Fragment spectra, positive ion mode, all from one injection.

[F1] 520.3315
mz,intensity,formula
87.0457,19,
89.0596,100,C4H9O2+
133.0831,9,
135.1476,8,
184.1335,13,C10H18NO2+
405.2704,20,
Interpretation: Composition C22H50NO12+; not identified further. Likely class: Organooxygen compounds. Confidence 0.98. RT 6.1 min.

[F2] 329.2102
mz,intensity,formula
67.0546,44,C5H7+
145.1017,52,C11H13+
161.0951,34,C11H13O+
163.0740,55,
183.1083,29,
185.0952,45,C13H13O+
201.1273,100,C14H17O+
213.1281,52,C15H17O+
215.1260,26,
227.1410,30,
Interpretation: Composition C21H29O3+; not identified further. Confidence 0.95. RT 6.2 min.
Structure candidates for C21H28O3 [M+H]+, most likely first: Cc1c(C(C)C)ccc2c1C(=O)CC1C(C)(C(=O)O)CCCC21C (0.15); other (0.85)

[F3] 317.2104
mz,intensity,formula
60.0432,47,
68.9990,48,
87.0457,54,
93.0688,100,C7H9+
133.1013,48,C10H13+
145.1017,94,C11H13+
149.0944,56,
163.1106,51,C11H15O+
171.0807,51,C12H11O+
197.1342,62,
Interpretation: Composition C20H29O3+; not identified further. Confidence 0.92. RT 6.1 min.
Structure candidates for C20H28O3 [M+H]+, most likely first: CC1(O)CCC2C3CCC4=CC(=O)CCC4(C)C34OC4CC21C (0.10); C=C1CC23CCC4C(C)(C)C(O)C(=O)CC4(C)C2CC1CC3=O (0.04); other (0.86)

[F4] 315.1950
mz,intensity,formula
117.0697,25,C9H9+
129.0701,18,C10H9+
143.0844,17,C11H11+
145.0642,19,C10H9O+
147.0797,31,C10H11O+
157.0639,23,C11H9O+
171.0813,24,C12H11O+
187.1115,100,C13H15O+
199.1113,17,C14H15O+
213.1272,25,C15H17O+
Interpretation: Ion C20H27O3+, likely [M+H]+ of C20H26O3; structure open. Likely class: Prenol lipids. Confidence 0.89. RT 6.0 min.
Structure candidates for C20H26O3 [M+H]+, most likely first: CC(C)c1ccc2c(c1)C(=O)CC1C(C)(C(=O)O)CCCC21C (0.19); CC(C)c1ccc2c(c1)C(=O)CC1C(C)(OC=O)CCCC21C (0.08); other (0.73)

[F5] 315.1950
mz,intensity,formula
117.0695,51,C9H9+
129.0694,34,C10H9+
131.0855,22,C10H11+
145.0637,46,C10H9O+
147.0797,27,C10H11O+
157.0642,36,C11H9O+
171.0799,68,C12H11O+
187.1106,100,C13H15O+
188.1146,30,
213.1269,59,C15H17O+
Interpretation: Ion C20H27O3+, likely [M+H]+ of C20H26O3; structure open. Likely class: Prenol lipids. Confidence 0.85. RT 5.9 min.
Structure candidates for C20H26O3 [M+H]+, most likely first: CC(C)c1ccc2c(c1)C(=O)CC1C(C)(C(=O)O)CCCC21C (0.19); CC(C)c1ccc2c(c1)C(=O)CC1C(C)(OC=O)CCCC21C (0.08); COC(=O)C1(C)CCCC2(C)c3cc(C(C)=O)ccc3CCC12 (0.04); other (0.69)

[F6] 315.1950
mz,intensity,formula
147.0793,5,C10H11O+
187.1118,100,C13H15O+
188.1151,13,
199.1153,5,
209.1305,7,
213.1307,5,
227.1421,11,C16H19O+ (C4H8O2 lost)
271.2074,8,
273.1484,5,C17H21O3+ (C3H6 lost)
315.1946,43,C20H27O3+ precursor
Interpretation: Neutral formula C20H26O3 ([M+H]+); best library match 1,4a-dimethyl-9-oxo-7-propan-2-yl-3,4,10,10a-tetrahydro-2H-phenanthrene-1-carboxylic acid, SMILES CC(C)c1ccc2c(c1)C(=O)CC1C(C)(C(=O)O)CCCC21C. Isomers are not excluded. Compound class: Prenol lipids. RT 6.1 min.

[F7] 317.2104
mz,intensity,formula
81.0695,9,C6H9+
95.0862,9,C7H11+
163.1131,11,
175.1085,12,
187.1081,16,
215.1420,25,C15H19O+
253.1944,18,C19H25+ (CH2O2 + H2O lost)
271.2061,51,C19H27O+ (CH2O2 lost)
273.2171,10,
317.2090,100,C20H29O3+ precursor
Interpretation: Composition C20H29O3+; not identified further. Confidence 1.00. RT 5.9 min.

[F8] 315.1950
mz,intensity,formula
58.0650,5,
102.0905,5,
145.1016,5,
187.1118,100,C13H15O+
188.1159,8,
213.1269,7,C15H17O+
227.1436,11,C16H19O+ (C4H8O2 lost)
269.1879,12,C19H25O+ (CH2O2 lost)
271.2064,9,C19H27O+ (CO2 lost)
315.1949,45,C20H27O3+ precursor
Interpretation: Formula C20H26O3, ion [M+H]+. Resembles 1,4a-dimethyl-9-oxo-7-propan-2-yl-3,4,10,10a-tetrahydro-2H-phenanthrene-1-carboxylic acid (CC(C)c1ccc2c(c1)C(=O)CC1C(C)(C(=O)O)CCCC21C) but not peak for peak; possibly an isomer. Compound class: Lipids and lipid-like molecules / Prenol lipids. RT 6.1 min.

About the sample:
Mass spectrometer: 6545 Q-TOF LC/MS
Sample: run type: blank; method: methanol blank
Dataset: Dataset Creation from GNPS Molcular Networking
